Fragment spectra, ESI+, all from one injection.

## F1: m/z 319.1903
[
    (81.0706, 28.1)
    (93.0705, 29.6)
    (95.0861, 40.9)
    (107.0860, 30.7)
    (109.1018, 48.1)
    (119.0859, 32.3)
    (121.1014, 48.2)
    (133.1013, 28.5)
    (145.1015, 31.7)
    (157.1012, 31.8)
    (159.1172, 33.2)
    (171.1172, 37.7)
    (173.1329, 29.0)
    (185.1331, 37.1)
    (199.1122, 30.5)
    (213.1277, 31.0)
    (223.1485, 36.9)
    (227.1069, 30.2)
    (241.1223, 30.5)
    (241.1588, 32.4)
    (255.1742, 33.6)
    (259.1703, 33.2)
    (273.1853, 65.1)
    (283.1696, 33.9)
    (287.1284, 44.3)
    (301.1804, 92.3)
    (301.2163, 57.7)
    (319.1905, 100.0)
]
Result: Ion formula C19H27O4+; adduct and structure open. Estimated probability 1.00. RT = 9.6 min.
Assigned peaks: 81.0706 C6H9+ | 93.0705 C7H9+ | 95.0861 C7H11+ | 107.0860 C8H11+ | 109.1018 C8H13+ | 119.0859 C9H11+ | 121.1014 C9H13+ | 133.1013 C10H13+ | 145.1015 C11H13+ | 157.1012 C12H13+ | 159.1172 C12H15+ | 171.1172 C13H15+ | 173.1329 C13H17+ | 185.1331 C14H17+ | 199.1122 C14H15O+ | 213.1277 C15H17O+ | 223.1485 C17H19+ | 241.1223 C16H17O2+ | 241.1588 C17H21O+ | 255.1742 C18H23O+ | 259.1703 C17H23O2+ | 273.1853 C18H25O2+ | 283.1696 C19H23O2+ | 301.1804 C19H25O3+ | 319.1905 C19H27O4+ precursor

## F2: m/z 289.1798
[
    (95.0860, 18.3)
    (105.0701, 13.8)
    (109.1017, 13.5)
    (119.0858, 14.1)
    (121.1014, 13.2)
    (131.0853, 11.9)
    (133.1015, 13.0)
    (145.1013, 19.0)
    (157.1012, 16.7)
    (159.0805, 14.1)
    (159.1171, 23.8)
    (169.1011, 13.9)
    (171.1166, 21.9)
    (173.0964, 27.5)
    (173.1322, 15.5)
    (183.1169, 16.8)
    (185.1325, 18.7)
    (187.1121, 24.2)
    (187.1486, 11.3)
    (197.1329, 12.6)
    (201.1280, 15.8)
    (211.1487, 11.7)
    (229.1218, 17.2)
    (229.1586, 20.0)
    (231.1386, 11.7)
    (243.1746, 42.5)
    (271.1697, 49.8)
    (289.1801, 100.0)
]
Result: Ion formula C18H25O3+; adduct and structure open. Estimated probability 0.97. RT = 9.6 min.
Assigned peaks: 95.0860 C7H11+ | 105.0701 C8H9+ | 109.1017 C8H13+ | 119.0858 C9H11+ | 121.1014 C9H13+ | 131.0853 C10H11+ | 133.1015 C10H13+ | 145.1013 C11H13+ | 157.1012 C12H13+ | 159.0805 C11H11O+ | 159.1171 C12H15+ | 169.1011 C13H13+ | 171.1166 C13H15+ | 173.0964 C12H13O+ | 173.1322 C13H17+ | 183.1169 C14H15+ | 185.1325 C14H17+ | 187.1121 C13H15O+ | 187.1486 C14H19+ | 197.1329 C15H17+ | 201.1280 C14H17O+ | 211.1487 C16H19+ | 229.1586 C16H21O+ | 231.1386 C15H19O2+ | 243.1746 C17H23O+ | 271.1697 C18H23O2+ | 289.1801 C18H25O3+ precursor

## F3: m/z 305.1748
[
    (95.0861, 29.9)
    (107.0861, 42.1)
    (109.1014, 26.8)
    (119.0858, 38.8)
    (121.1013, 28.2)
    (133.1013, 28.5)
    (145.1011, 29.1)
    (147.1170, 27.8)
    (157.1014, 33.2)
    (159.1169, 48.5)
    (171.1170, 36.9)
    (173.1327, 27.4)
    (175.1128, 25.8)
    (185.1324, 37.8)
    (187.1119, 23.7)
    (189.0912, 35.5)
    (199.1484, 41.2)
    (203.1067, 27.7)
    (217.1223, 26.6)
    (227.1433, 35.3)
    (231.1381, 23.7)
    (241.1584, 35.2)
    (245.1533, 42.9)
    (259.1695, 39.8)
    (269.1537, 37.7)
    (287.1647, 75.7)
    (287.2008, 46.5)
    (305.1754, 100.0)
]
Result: Ion formula C18H25O4+; adduct and structure open. Estimated probability 1.00. RT = 9.6 min.
Assigned peaks: 95.0861 C7H11+ | 107.0861 C8H11+ | 109.1014 C8H13+ | 119.0858 C9H11+ | 121.1013 C9H13+ | 133.1013 C10H13+ | 145.1011 C11H13+ | 147.1170 C11H15+ | 157.1014 C12H13+ | 159.1169 C12H15+ | 171.1170 C13H15+ | 173.1327 C13H17+ | 175.1128 C12H15O+ | 185.1324 C14H17+ | 187.1119 C13H15O+ | 189.0912 C12H13O2+ | 199.1484 C15H19+ | 203.1067 C13H15O2+ | 217.1223 C14H17O2+ | 227.1433 C16H19O+ | 231.1381 C15H19O2+ | 259.1695 C17H23O2+ | 269.1537 C18H21O2+ | 287.1647 C18H23O3+ | 305.1754 C18H25O4+ precursor

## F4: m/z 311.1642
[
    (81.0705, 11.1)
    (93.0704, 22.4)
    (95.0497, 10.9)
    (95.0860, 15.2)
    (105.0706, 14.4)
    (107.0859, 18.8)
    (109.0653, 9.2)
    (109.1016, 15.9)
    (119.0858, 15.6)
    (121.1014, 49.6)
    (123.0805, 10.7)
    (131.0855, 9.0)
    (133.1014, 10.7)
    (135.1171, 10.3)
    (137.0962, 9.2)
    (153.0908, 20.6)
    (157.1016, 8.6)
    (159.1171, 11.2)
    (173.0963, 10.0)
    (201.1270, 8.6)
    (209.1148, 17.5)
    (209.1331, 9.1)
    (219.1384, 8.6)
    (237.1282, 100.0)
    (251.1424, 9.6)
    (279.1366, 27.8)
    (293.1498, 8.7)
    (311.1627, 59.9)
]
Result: No confident match or formula. RT = 9.7 min

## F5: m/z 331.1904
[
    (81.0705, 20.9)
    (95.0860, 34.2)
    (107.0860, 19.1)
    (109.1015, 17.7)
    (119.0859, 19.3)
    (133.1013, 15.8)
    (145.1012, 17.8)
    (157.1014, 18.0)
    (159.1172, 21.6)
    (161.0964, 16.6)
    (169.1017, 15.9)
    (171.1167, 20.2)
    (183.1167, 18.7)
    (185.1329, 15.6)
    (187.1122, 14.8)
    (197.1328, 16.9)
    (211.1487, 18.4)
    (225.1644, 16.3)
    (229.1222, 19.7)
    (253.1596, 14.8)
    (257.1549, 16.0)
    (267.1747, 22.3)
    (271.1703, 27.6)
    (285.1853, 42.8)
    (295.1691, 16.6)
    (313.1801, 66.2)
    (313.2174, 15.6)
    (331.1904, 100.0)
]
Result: Ion formula C20H27O4+; adduct and structure open. Estimated probability 0.99. RT = 9.7 min.
Assigned peaks: 81.0705 C6H9+ | 95.0860 C7H11+ | 107.0860 C8H11+ | 109.1015 C8H13+ | 119.0859 C9H11+ | 133.1013 C10H13+ | 145.1012 C11H13+ | 157.1014 C12H13+ | 159.1172 C12H15+ | 161.0964 C11H13O+ | 169.1017 C13H13+ | 171.1167 C13H15+ | 183.1167 C14H15+ | 185.1329 C14H17+ | 187.1122 C13H15O+ | 197.1328 C15H17+ | 211.1487 C16H19+ | 225.1644 C17H21+ | 229.1222 C15H17O2+ | 253.1596 C18H21O+ | 257.1549 C17H21O2+ | 267.1747 C19H23O+ | 271.1703 C18H23O2+ | 285.1853 C19H25O2+ | 313.1801 C20H25O3+ | 331.1904 C20H27O4+ precursor

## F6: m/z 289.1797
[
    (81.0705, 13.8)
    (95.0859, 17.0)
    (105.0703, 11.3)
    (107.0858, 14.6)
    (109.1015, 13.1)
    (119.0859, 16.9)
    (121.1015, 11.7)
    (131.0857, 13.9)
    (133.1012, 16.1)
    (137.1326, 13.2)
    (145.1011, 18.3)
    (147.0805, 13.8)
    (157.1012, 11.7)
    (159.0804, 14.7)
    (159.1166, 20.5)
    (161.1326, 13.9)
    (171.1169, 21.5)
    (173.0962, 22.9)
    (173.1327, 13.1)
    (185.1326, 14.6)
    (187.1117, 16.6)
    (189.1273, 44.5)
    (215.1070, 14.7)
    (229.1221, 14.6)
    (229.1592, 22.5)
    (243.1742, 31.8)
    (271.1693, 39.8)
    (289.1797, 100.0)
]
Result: Ion formula C18H25O3+; adduct and structure open. Estimated probability 1.00. RT = 9.8 min.
Assigned peaks: 81.0705 C6H9+ | 95.0859 C7H11+ | 105.0703 C8H9+ | 107.0858 C8H11+ | 109.1015 C8H13+ | 119.0859 C9H11+ | 121.1015 C9H13+ | 131.0857 C10H11+ | 133.1012 C10H13+ | 137.1326 C10H17+ | 145.1011 C11H13+ | 147.0805 C10H11O+ | 157.1012 C12H13+ | 159.0804 C11H11O+ | 159.1166 C12H15+ | 161.1326 C12H17+ | 171.1169 C13H15+ | 173.0962 C12H13O+ | 173.1327 C13H17+ | 185.1326 C14H17+ | 187.1117 C13H15O+ | 189.1273 C13H17O+ | 215.1070 C14H15O2+ | 229.1221 C15H17O2+ | 229.1592 C16H21O+ | 243.1742 C17H23O+ | 271.1693 C18H23O2+ | 289.1797 C18H25O3+ precursor

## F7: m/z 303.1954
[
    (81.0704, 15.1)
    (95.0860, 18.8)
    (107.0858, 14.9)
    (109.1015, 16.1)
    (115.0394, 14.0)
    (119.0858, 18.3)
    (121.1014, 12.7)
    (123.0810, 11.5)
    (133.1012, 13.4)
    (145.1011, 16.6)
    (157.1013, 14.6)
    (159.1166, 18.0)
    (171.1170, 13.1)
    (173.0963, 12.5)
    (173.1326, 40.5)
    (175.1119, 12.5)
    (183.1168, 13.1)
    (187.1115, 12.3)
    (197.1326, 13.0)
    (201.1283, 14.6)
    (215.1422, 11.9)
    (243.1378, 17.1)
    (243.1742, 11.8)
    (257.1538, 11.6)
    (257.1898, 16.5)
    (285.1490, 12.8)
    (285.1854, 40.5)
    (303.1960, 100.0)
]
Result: Ion formula C19H27O3+; adduct and structure open. Estimated probability 1.00. RT = 9.9 min.
Assigned peaks: 81.0704 C6H9+ | 95.0860 C7H11+ | 107.0858 C8H11+ | 109.1015 C8H13+ | 115.0394 C5H7O3+ | 119.0858 C9H11+ | 121.1014 C9H13+ | 123.0810 C8H11O+ | 133.1012 C10H13+ | 145.1011 C11H13+ | 157.1013 C12H13+ | 159.1166 C12H15+ | 171.1170 C13H15+ | 173.0963 C12H13O+ | 173.1326 C13H17+ | 175.1119 C12H15O+ | 183.1168 C14H15+ | 187.1115 C13H15O+ | 197.1326 C15H17+ | 201.1283 C14H17O+ | 243.1378 C16H19O2+ | 243.1742 C17H23O+ | 257.1538 C17H21O2+ | 257.1898 C18H25O+ | 285.1854 C19H25O2+ | 303.1960 C19H27O3+ precursor

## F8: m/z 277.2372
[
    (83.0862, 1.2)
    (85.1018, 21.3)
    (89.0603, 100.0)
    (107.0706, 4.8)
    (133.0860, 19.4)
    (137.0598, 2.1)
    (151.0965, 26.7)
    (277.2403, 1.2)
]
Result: Ion formula C15H33O4+; adduct and structure open. Likely class: Organooxygen compounds. Estimated probability 1.00. RT = 10.0 min.
Assigned peaks: 85.1018 C6H13+ | 107.0706 C4H11O3+ | 151.0965 C6H15O4+ | 277.2403 C15H33O4+ precursor

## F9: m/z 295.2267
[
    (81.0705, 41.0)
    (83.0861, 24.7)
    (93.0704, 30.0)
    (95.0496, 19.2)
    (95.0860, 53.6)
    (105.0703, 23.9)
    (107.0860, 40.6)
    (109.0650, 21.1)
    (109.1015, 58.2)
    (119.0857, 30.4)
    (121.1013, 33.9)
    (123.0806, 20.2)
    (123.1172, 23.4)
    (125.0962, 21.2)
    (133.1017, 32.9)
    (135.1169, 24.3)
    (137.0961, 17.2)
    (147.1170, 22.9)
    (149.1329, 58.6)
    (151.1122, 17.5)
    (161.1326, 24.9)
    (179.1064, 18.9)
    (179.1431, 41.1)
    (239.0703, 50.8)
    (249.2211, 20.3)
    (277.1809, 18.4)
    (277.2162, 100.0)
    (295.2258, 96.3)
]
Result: No confident match or formula. RT = 10.1 min

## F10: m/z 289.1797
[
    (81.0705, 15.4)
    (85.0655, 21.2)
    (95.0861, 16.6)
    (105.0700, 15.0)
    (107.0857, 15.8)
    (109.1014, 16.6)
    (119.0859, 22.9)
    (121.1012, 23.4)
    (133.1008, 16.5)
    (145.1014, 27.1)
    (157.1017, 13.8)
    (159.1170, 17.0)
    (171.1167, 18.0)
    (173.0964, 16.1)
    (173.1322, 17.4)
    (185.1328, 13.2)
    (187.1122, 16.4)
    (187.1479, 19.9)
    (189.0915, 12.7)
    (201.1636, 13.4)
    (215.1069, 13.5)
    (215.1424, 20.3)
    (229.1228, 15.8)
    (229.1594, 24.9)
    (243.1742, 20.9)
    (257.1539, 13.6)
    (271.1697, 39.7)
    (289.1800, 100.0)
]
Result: Ion formula C18H25O3+; adduct and structure open. Estimated probability 1.00. RT = 10.1 min.
Assigned peaks: 81.0705 C6H9+ | 85.0655 C5H9O+ | 95.0861 C7H11+ | 105.0700 C8H9+ | 107.0857 C8H11+ | 109.1014 C8H13+ | 119.0859 C9H11+ | 121.1012 C9H13+ | 133.1008 C10H13+ | 145.1014 C11H13+ | 157.1017 C12H13+ | 159.1170 C12H15+ | 171.1167 C13H15+ | 173.0964 C12H13O+ | 173.1322 C13H17+ | 185.1328 C14H17+ | 187.1122 C13H15O+ | 187.1479 C14H19+ | 189.0915 C12H13O2+ | 201.1636 C15H21+ | 215.1069 C14H15O2+ | 229.1228 C15H17O2+ | 229.1594 C16H21O+ | 243.1742 C17H23O+ | 257.1539 C17H21O2+ | 271.1697 C18H23O2+ | 289.1800 C18H25O3+ precursor

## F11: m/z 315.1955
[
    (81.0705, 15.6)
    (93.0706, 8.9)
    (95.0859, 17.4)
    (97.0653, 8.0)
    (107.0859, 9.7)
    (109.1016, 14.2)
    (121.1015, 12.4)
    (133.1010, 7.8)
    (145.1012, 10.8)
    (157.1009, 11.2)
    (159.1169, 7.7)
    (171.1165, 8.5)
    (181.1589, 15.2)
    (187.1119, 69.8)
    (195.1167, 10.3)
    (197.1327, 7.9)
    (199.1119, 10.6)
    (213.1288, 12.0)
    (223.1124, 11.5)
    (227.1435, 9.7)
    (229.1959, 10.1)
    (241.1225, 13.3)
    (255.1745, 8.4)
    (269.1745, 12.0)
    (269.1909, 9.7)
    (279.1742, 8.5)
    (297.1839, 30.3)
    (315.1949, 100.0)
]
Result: Ion formula C20H27O3+; adduct and structure open. Estimated probability 0.99. RT = 10.1 min.
Assigned peaks: 81.0705 C6H9+ | 93.0706 C7H9+ | 95.0859 C7H11+ | 97.0653 C6H9O+ | 107.0859 C8H11+ | 109.1016 C8H13+ | 121.1015 C9H13+ | 133.1010 C10H13+ | 145.1012 C11H13+ | 157.1009 C12H13+ | 159.1169 C12H15+ | 171.1165 C13H15+ | 181.1589 C12H21O+ | 187.1119 C13H15O+ | 195.1167 C15H15+ | 197.1327 C15H17+ | 199.1119 C14H15O+ | 213.1288 C15H17O+ | 227.1435 C16H19O+ | 229.1959 C17H25+ | 241.1225 C16H17O2+ | 255.1745 C18H23O+ | 269.1909 C19H25O+ | 315.1949 C20H27O3+ precursor

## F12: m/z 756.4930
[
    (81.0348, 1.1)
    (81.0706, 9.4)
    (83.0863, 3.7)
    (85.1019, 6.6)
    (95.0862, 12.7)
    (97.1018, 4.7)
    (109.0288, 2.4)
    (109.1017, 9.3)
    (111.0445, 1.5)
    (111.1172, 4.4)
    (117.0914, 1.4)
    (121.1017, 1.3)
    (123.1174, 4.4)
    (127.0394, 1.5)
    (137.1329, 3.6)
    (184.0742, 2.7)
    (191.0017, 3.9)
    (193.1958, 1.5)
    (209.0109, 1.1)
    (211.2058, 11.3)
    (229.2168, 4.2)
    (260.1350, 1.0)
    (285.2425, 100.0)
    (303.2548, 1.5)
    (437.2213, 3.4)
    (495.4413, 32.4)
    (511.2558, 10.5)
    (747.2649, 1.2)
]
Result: Lipid: SQDG 14:0_14:0 (C37H70O12S, [M+NH4]+). RT = 10.2 min.
Assigned peaks: 81.0706 C6H9+ | 85.1019 C6H13+ | 95.0862 C7H11+ | 97.1018 C7H13+ | 109.1017 C8H13+ | 111.1172 C8H15+ | 123.1174 C9H15+ | 211.2058 C14H27O+ | 229.2168 C14H29O2+ | 285.2425 C17H33O3+ | 495.4413 C31H59O4+

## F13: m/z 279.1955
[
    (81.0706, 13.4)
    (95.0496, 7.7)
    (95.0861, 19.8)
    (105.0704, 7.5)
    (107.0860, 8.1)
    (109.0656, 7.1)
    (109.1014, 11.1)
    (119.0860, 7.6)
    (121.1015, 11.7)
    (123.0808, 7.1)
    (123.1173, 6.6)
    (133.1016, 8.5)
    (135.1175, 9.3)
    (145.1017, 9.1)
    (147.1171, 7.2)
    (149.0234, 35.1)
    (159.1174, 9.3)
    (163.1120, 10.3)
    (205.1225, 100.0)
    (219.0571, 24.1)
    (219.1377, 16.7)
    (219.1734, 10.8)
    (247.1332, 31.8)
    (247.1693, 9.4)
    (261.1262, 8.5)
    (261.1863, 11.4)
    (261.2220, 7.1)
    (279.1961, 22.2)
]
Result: Ion formula C17H27O3+; adduct and structure open. Estimated probability 1.00. RT = 10.2 min.
Assigned peaks: 81.0706 C6H9+ | 95.0496 C6H7O+ | 95.0861 C7H11+ | 105.0704 C8H9+ | 107.0860 C8H11+ | 109.0656 C7H9O+ | 109.1014 C8H13+ | 119.0860 C9H11+ | 121.1015 C9H13+ | 123.0808 C8H11O+ | 123.1173 C9H15+ | 133.1016 C10H13+ | 135.1175 C10H15+ | 145.1017 C11H13+ | 147.1171 C11H15+ | 159.1174 C12H15+ | 163.1120 C11H15O+ | 205.1225 C13H17O2+ | 219.1377 C14H19O2+ | 247.1693 C16H23O2+ | 261.1863 C17H25O2+ | 279.1961 C17H27O3+ precursor

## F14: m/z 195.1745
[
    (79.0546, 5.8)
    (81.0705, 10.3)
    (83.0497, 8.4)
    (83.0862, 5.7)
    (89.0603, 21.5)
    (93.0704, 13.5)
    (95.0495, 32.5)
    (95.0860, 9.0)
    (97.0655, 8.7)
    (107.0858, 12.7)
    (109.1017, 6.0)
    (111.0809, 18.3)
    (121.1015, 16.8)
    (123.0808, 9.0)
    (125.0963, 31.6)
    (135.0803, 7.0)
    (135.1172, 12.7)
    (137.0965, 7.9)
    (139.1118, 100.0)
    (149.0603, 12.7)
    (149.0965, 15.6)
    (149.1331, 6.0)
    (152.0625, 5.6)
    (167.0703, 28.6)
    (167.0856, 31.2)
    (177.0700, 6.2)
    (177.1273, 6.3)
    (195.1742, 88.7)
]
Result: Ion formula C13H23O+; adduct and structure open. Estimated probability 1.00. RT = 10.2 min.
Assigned peaks: 79.0546 C6H7+ | 81.0705 C6H9+ | 83.0497 C5H7O+ | 83.0862 C6H11+ | 93.0704 C7H9+ | 95.0495 C6H7O+ | 95.0860 C7H11+ | 97.0655 C6H9O+ | 107.0858 C8H11+ | 109.1017 C8H13+ | 111.0809 C7H11O+ | 121.1015 C9H13+ | 123.0808 C8H11O+ | 125.0963 C8H13O+ | 135.1172 C10H15+ | 137.0965 C9H13O+ | 139.1118 C9H15O+ | 149.1331 C11H17+ | 195.1742 C13H23O+ precursor

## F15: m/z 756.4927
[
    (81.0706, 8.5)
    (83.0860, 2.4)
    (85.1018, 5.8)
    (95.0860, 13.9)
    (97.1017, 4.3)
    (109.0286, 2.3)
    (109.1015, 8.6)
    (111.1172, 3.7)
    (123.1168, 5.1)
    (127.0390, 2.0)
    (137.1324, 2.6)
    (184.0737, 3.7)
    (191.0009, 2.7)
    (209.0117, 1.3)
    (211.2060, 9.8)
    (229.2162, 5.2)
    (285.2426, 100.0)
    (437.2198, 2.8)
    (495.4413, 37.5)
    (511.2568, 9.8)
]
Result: [M+NH4]+ of SQDG 14:0_14:0, C37H70O12S (rule-based lipid annotation). RT = 10.3 min.
Assigned peaks: 81.0706 C6H9+ | 85.1018 C6H13+ | 95.0860 C7H11+ | 97.1017 C7H13+ | 109.1015 C8H13+ | 123.1168 C9H15+ | 211.2060 C14H27O+ | 229.2162 C14H29O2+ | 285.2426 C17H33O3+ | 495.4413 C31H59O4+

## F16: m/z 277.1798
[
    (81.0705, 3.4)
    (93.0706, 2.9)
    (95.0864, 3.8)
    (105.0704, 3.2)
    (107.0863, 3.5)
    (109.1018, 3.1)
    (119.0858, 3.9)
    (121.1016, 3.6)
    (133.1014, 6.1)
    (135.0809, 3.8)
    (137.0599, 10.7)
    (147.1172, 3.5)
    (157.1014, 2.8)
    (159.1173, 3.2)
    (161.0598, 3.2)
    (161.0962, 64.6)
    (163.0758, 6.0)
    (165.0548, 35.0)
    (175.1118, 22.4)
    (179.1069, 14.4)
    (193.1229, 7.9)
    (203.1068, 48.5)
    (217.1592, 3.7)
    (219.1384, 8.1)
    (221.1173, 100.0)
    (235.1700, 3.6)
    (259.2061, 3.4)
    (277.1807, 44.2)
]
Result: Ion formula C17H25O3+; adduct and structure open. Estimated probability 1.00. RT = 10.4 min.
Assigned peaks: 133.1014 C10H13+ | 137.0599 C8H9O2+ | 161.0962 C11H13O+ | 163.0758 C10H11O2+ | 165.0548 C9H9O3+ | 175.1118 C12H15O+ | 179.1069 C11H15O2+ | 193.1229 C12H17O2+ | 203.1068 C13H15O2+ | 219.1384 C14H19O2+ | 221.1173 C13H17O3+ | 277.1807 C17H25O3+ precursor

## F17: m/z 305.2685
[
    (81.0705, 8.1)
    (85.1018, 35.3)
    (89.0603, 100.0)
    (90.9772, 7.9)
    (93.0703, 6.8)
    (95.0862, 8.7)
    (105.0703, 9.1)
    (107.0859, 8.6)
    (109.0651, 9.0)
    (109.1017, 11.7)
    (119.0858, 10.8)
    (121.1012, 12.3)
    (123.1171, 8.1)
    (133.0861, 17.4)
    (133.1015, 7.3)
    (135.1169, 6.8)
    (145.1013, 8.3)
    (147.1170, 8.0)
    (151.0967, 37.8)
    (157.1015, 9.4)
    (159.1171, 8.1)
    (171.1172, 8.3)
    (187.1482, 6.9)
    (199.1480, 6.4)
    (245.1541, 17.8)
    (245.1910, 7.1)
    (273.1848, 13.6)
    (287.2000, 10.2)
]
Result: Likely formula C17H36O4 ([M+H]+, ion C17H37O4+). Likely class: Organooxygen compounds. Estimated probability 0.97. RT = 10.5 min.
Assigned peaks: 81.0705 C6H9+ | 85.1018 C6H13+ | 93.0703 C7H9+ | 95.0862 C7H11+ | 105.0703 C8H9+ | 107.0859 C8H11+ | 109.0651 C7H9O+ | 109.1017 C8H13+ | 119.0858 C9H11+ | 121.1012 C9H13+ | 123.1171 C9H15+ | 133.1015 C10H13+ | 135.1169 C10H15+ | 147.1170 C11H15+ | 151.0967 C6H15O4+
Chance of each structure for C17H36O4 [M+H]+: 25% 2-[2-(2-undecoxyethoxy)ethoxy]ethanol, CCCCCCCCCCCOCCOCCOCCO | 75% not listed

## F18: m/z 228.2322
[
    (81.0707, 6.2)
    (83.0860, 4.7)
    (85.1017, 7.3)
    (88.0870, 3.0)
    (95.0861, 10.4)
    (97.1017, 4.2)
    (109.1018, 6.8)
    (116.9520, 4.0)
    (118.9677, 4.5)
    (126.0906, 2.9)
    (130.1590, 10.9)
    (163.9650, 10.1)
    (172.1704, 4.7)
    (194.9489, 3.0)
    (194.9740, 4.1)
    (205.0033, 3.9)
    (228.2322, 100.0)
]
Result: Ion formula C14H30NO+; adduct and structure open. Estimated probability 0.91. RT = 10.5 min.
Assigned peaks: 81.0707 C6H9+ | 83.0860 C6H11+ | 85.1017 C6H13+ | 95.0861 C7H11+ | 97.1017 C7H13+ | 109.1018 C8H13+ | 130.1590 C8H20N+ | 172.1704 C10H22NO+ | 228.2322 C14H30NO+ precursor

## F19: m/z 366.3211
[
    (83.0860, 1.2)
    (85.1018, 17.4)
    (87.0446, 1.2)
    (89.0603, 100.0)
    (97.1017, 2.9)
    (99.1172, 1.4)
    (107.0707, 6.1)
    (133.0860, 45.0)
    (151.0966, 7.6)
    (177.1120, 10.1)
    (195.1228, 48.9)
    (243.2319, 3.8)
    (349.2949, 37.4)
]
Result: Likely formula C19H40O5 ([M+NH4]+, ion C19H44NO5+). Likely class: Organooxygen compounds. Estimated probability 0.99. RT = 10.7 min.
Assigned peaks: 85.1018 C6H13+ | 107.0707 C4H11O3+ | 151.0966 C6H15O4+ | 195.1228 C8H19O5+
Chance of each structure for C19H40O5 [M+NH4]+: 49% 2-[2-[2-(2-undecoxyethoxy)ethoxy]ethoxy]ethanol, CCCCCCCCCCCOCCOCCOCCOCCO | 51% not listed

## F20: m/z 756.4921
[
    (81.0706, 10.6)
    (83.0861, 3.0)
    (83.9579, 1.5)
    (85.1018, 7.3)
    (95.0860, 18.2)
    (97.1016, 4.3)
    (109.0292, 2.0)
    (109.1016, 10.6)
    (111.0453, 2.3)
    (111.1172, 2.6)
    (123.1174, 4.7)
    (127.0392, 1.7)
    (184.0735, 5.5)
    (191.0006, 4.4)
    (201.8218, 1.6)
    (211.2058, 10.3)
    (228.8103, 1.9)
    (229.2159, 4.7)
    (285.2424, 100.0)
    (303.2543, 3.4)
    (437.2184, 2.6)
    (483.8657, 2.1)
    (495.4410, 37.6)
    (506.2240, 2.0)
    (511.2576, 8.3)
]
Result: Lipid: SQDG 14:0_14:0 (C37H70O12S, [M+NH4]+). RT = 10.8 min.
Assigned peaks: 81.0706 C6H9+ | 85.1018 C6H13+ | 95.0860 C7H11+ | 97.1016 C7H13+ | 109.1016 C8H13+ | 123.1174 C9H15+ | 191.0006 C6H7O5S+ | 211.2058 C14H27O+ | 285.2424 C17H33O3+ | 495.4410 C31H59O4+ | 511.2576 C23H43O10S+

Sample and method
Source given for the study: environmental samples
Mass spectrometer: Q Exactive
Preparation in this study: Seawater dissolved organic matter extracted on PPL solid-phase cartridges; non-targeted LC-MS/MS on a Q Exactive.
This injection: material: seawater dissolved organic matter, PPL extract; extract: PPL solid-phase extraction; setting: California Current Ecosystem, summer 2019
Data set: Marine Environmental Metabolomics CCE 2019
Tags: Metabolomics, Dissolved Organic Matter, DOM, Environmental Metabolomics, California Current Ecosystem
